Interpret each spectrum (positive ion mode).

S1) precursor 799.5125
411.2512 -- 100 "C24H36NaO4+"
412.2536 -- 22
437.1953 -- 11 "C26H29O6+"
413.2659 -- 10 "C24H38NaO4+"
Call: Composition C48H72NaO8+; not identified further. Class: Steroids and steroid derivatives. tR 5.9 min.

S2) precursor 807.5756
415.2825 -- 100 "C24H40NaO4+"
416.2861 -- 27
357.2795 -- 14 "C24H37O2+"
433.2930 -- 12 "C24H42NaO5+"
413.2662 -- 4 "C24H38NaO4+"
358.2827 -- 4
417.2889 -- 4
608.9210 -- 4
608.4199 -- 4
434.2970 -- 3
Call: Composition C48H80NaO8+; not identified further. Class: Steroids and steroid derivatives. tR 6.1 min.

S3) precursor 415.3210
397.3106 -- 100 "C27H41O2+ (H2O lost)"
398.3144 -- 29
145.1014 -- 24 "C11H13+"
159.1176 -- 24 "C12H15+"
227.1804 -- 20 "C17H23+"
213.1641 -- 19 "C16H21+"
255.2097 -- 17
119.0862 -- 14 "C9H11+"
147.1151 -- 14
133.1021 -- 13 "C10H13+"
107.0863 -- 13 "C8H11+"
254.2030 -- 12 "C19H26+•"
131.0860 -- 10 "C10H11+"
287.1990 -- 10
Call: Level 2: trihydroxycholestanoic acid | C27H46O5 | [M+H-2H2O]+ | CC(CCCC(C)C1CCC2C3C(O)CC4CC(O)CCC4(C)C3CC(O)C12C)C(=O)O No standard was run, so an isomer is possible. (Lipids and lipid-like molecules / Steroids and steroid derivatives). tR 6.2 min.

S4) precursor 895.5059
169.0496 -- 100 "C8H9O4+"
109.0285 -- 75 "C6H5O2+"
229.0706 -- 50 "C10H13O6+"
289.0923 -- 29 "C12H17O8+"
439.3588 -- 28 "C30H47O2+"
127.0390 -- 28 "C6H7O3+"
457.3696 -- 15
187.0602 -- 12 "C8H11O5+"
421.3480 -- 11 "C30H45O+"
440.3591 -- 9
170.0527 -- 7
211.0605 -- 7 "C10H11O5+"
139.0394 -- 7 "C7H7O3+"
110.0326 -- 6
Call: Composition C47H75O16+; not identified further. Class: Prenol lipids. tR 6.3 min.

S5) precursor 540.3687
166.0868 -- 100 "C9H12NO2+"
504.3456 -- 58
339.2682 -- 48 "C24H35O+"
120.0809 -- 35 "C8H10N+"
321.2583 -- 22 "C24H33+"
505.3497 -- 17
340.2715 -- 13
215.1783 -- 12
167.0899 -- 10
248.1284 -- 9 "C14H18NO3+"
135.1161 -- 8 "C10H15+"
211.1478 -- 7 "C16H19+"
229.1597 -- 7 "C16H21O+"
161.1332 -- 6 "C12H17+"
Call: Phe-DCA, C33H49NO5, [M+H]+, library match (level 2). SMILES C12CC(O)C3(C)C(C(C)CCC(=O)NC(Cc4ccccc4)C(=O)O)CCC3C1CCC1CC(O)CCC12C Ambiguous: Phenylalanine conjugated chenodeoxycholic acid (CC(CCC(=O)NC(Cc1ccccc1)C(=O)O)C1CCC2C3C(O)CC4CC(O)CCC4(C)C3CCC12C) fits too. tR 6.4 min.

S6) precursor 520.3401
184.0742 -- 100 "C5H15NO4P+"
104.1077 -- 37 "C5H14NO+"
520.3405 -- 20 "precursor"
166.0847 -- 10
125.0022 -- 7
120.0795 -- 5
504.3550 -- 5
185.0775 -- 5
86.0960 -- 5 "C5H12N+"
502.3265 -- 4
321.2573 -- 4
84.0793 -- 3
Call: Level 3: LPC 18:2 | C26H50NO7P | [M+H]+. tR 6.4 min.

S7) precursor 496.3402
184.0735 -- 100 "C5H15NO4P+"
104.1079 -- 29 "C5H14NO+"
496.3425 -- 16 "precursor"
397.3069 -- 8 "C20H46O5P+ (C4H5NO2 lost)"
124.9995 -- 8 "C2H6O4P+"
185.0774 -- 6
313.2738 -- 5 "C19H37O3+"
258.1151 -- 4
478.3280 -- 4
86.0963 -- 3
Call: Lipid: LPC 16:0 (C24H50NO7P, [M+H]+). Branching and the place of the chain on the backbone are not determined. tR 6.6 min.

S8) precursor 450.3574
450.3573 -- 100 "precursor"
85.0282 -- 19 "C4H5O2+"
81.0700 -- 18 "C6H9+"
137.1307 -- 18
109.1013 -- 16 "C8H13+"
95.0854 -- 16 "C7H11+"
123.1170 -- 14 "C9H15+"
397.3106 -- 14 "C27H41O2+ (2 H2O + NH3 lost)"
135.1166 -- 11 "C10H15+"
161.1352 -- 10
415.3271 -- 7
119.0869 -- 6
213.1647 -- 6 "C16H21+"
165.0915 -- 5 "C10H13O2+"
Call: Composition C27H48NO4+; not identified further. tR 6.7 min.

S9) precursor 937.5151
169.0498 -- 100 "C8H9O4+"
109.0285 -- 51 "C6H5O2+"
331.1023 -- 27 "C14H19O9+"
127.0384 -- 11 "C6H7O3+"
170.0530 -- 10
211.0594 -- 9 "C10H11O5+"
271.0812 -- 8 "C12H15O7+"
139.0390 -- 8 "C7H7O3+"
439.3561 -- 8 "C30H47O2+"
457.3693 -- 7 "C30H49O3+"
332.1058 -- 5
440.3585 -- 4
421.3465 -- 3
110.0324 -- 3
Call: Composition C49H77O17+; not identified further. Class: Prenol lipids. tR 6.7 min.

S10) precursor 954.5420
169.0496 -- 100 "C8H9O4+"
109.0281 -- 47 "C6H5O2+"
331.1027 -- 44 "C14H19O9+"
271.0808 -- 12 "C12H15O7+"
211.0594 -- 12 "C10H11O5+"
488.2300 -- 9
332.1048 -- 8
170.0536 -- 8
139.0386 -- 8 "C7H7O3+"
127.0387 -- 8 "C6H7O3+"
488.7335 -- 6
439.3573 -- 6 "C30H47O2+"
421.3453 -- 4
457.3652 -- 4
Call: Likely formula C49H76O17 ([M+NH4]+, ion C49H80NO17+). tR 6.7 min.

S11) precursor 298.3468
298.3470 -- 100 "precursor"
158.1901 -- 15 "C10H24N+"
186.2214 -- 13 "C12H28N+"
95.0843 -- 3
187.2244 -- 3
211.1423 -- 1
Call: Composition C20H44N+; not identified further. Class: Organonitrogen compounds. tR 6.8 min.

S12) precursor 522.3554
184.0726 -- 100 "C5H15NO4P+"
104.1078 -- 26 "C5H14NO+"
522.3536 -- 17 "precursor"
124.9991 -- 10 "C2H6O4P+"
258.1087 -- 5
504.3564 -- 4
445.2664 -- 4
Call: Level 3: LPC 18:1 | C26H52NO7P | [M+H]+. The chain is known only by its carbons and double bonds. tR 6.8 min.

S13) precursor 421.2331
421.2316 -- 100 "precursor"
321.1439 -- 60 "C12H27NaO6P+"
146.9809 -- 43 "C2H5NaO4P+"
221.0540 -- 24
322.1475 -- 14
419.1798 -- 11
203.0426 -- 9
241.1777 -- 5 "C12H26NaO3+"
Call: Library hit: Tri(butoxyethyl)phosphate; C18H39O7P; [M+Na]+; CCCCOCCOP(=O)(OCCOCCCC)OCCOCCCC. A positional isomer or stereoisomer could give the same spectrum. Class: Organic phosphoric acids and derivatives. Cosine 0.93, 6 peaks. tR 6.9 min.

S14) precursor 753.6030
359.2958 -- 100 "C24H39O2+"
360.2984 -- 38
341.2848 -- 27 "C24H37O+"
323.2754 -- 25
163.1472 -- 13
209.1542 -- 13 "C13H21O2+"
195.1384 -- 13 "C12H19O2+"
149.1326 -- 12 "C11H17+"
135.1172 -- 12 "C10H15+"
151.1476 -- 9 "C11H19+"
177.1643 -- 9 "C13H21+"
249.1838 -- 8
121.1026 -- 8
361.3008 -- 8
Call: Composition C48H81O6+; not identified further. Class: Steroids and steroid derivatives. tR 7.1 min.

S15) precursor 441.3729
163.1483 -- 100 "C12H19+"
95.0857 -- 84 "C7H11+"
203.1797 -- 76 "C15H23+"
161.1318 -- 75 "C12H17+"
135.1167 -- 72 "C10H15+"
229.1952 -- 62 "C17H25+"
175.1479 -- 58 "C13H19+"
149.1326 -- 57 "C11H17+"
109.1017 -- 55 "C8H13+"
107.0857 -- 55 "C8H11+"
121.1014 -- 54 "C9H13+"
147.1167 -- 54 "C11H15+"
133.1009 -- 53 "C10H13+"
189.1635 -- 51 "C14H21+"
Call: [M+H]+ of Soyaspongenol C (C30H48O2); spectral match. CC1(C)C=CC2(C)CCC3(C)C(=CCC4C5(C)CCC(O)C(C)(CO)C5CCC43C)C2C1. Belongs to Prenol lipids. tR 7.4 min.

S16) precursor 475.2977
307.1096 -- 100 "C16H20O4P+"
251.0466 -- 92 "C12H12O4P+"
363.1715 -- 75 "C20H28O4P+"
364.1752 -- 24
308.1135 -- 23
252.0513 -- 14
419.2385 -- 6
365.1778 -- 4
Call: Likely formula C28H43O4P ([M+H]+, ion C28H44O4P+). Class: Organic phosphoric acids and derivatives. tR 8.5 min.
Chance of each structure for C28H43O4P [M+H]+: bis(2,4-ditert-butylphenyl) hydrogen phosphate, CC(C)(C)c1ccc(OP(=O)(O)Oc2ccc(C(C)(C)C)cc2C(C)(C)C)c(C(C)(C)C)c1 (0.30); bis(2,6-ditert-butylphenyl) hydrogen phosphate, CC(C)(C)c1cccc(C(C)(C)C)c1OP(=O)(O)Oc1c(C(C)(C)C)cccc1C(C)(C)C (0.07); CC(C)(C)CC(C)(C)c1ccc(OP(=O)(O)Oc2ccc(C(C)(C)CC(C)(C)C)cc2)cc1 (0.04); bis(3,5-ditert-butylphenyl) hydrogen phosphate, CC(C)(C)c1cc(OP(=O)(O)Oc2cc(C(C)(C)C)cc(C(C)(C)C)c2)cc(C(C)(C)C)c1 (0.03); something else (0.56)

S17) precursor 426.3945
242.2841 -- 100 "C16H36N+"
166.1227 -- 75 "C10H16NO+"
138.1278 -- 68 "C9H16N+"
184.1332 -- 42 "C10H18NO2+"
380.3887 -- 27 "C25H50NO+ (CH2O2 lost)"
240.2700 -- 21
408.3827 -- 16 "C26H50NO2+ (H2O lost)"
243.2878 -- 15
121.1015 -- 8 "C9H13+"
139.1306 -- 7
167.1254 -- 7
381.3917 -- 6
85.1020 -- 6 "C6H13+"
93.0706 -- 5 "C7H9+"
Call: Likely formula C26H51NO3 ([M+H]+, ion C26H52NO3+). Class: Fatty Acyls. tR 8.7 min.
Chance of each structure for C26H51NO3 [M+H]+: CCCCCCCCCCCCCCCCNC(=O)CCCCCCCCC(=O)O (in silico) (0.18); something else (0.82)

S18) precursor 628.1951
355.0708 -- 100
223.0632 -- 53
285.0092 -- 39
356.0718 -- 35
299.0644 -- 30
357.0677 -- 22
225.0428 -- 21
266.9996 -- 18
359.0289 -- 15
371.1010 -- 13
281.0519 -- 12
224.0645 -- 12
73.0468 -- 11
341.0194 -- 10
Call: Unknown. tR 9.1 min.

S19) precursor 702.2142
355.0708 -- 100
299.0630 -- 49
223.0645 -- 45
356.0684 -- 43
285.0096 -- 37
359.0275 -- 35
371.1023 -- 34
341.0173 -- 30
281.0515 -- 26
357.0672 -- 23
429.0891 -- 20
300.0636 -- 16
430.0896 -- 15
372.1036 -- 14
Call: Unassigned. tR 9.5 min.

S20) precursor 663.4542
495.2664 -- 100 "C30H40O4P+"
551.3286 -- 70 "C34H48O4P+"
439.2041 -- 34 "C26H32O4P+"
607.3904 -- 32 "C38H56O4P+ (C4H8 lost)"
552.3320 -- 31
663.4489 -- 21 "precursor"
496.2690 -- 20
608.3986 -- 18 "C38H57O4P+•"
383.1411 -- 14 "C22H24O4P+"
440.2028 -- 12
497.2743 -- 9
553.3378 -- 7
311.2969 -- 5
609.3910 -- 5
Call: Level 2: Tris(2,4-di-tert-butylphenyl)phosphate | C42H63O4P | [M+H]+ | CC(C)(C)c1ccc(OP(=O)(Oc2ccc(C(C)(C)C)cc2C(C)(C)C)Oc2ccc(C(C)(C)C)cc2C(C)(C)C)c(C(C)(C)C)c1. (Organic phosphoric acids and derivatives). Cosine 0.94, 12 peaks. tR 11.3 min.

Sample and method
Organism or sample type: Acinonyx jubatus
Mass spectrometer: maXis
Method: C18 UHPLC, maXis Q-TOF, positive mode
Extract: 50% methanol
Treatment: diet transition phase 2
Material: feces
Project: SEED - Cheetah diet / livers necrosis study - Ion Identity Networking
Keywords: cheetah, liver, diet, food, fecal
MassIVE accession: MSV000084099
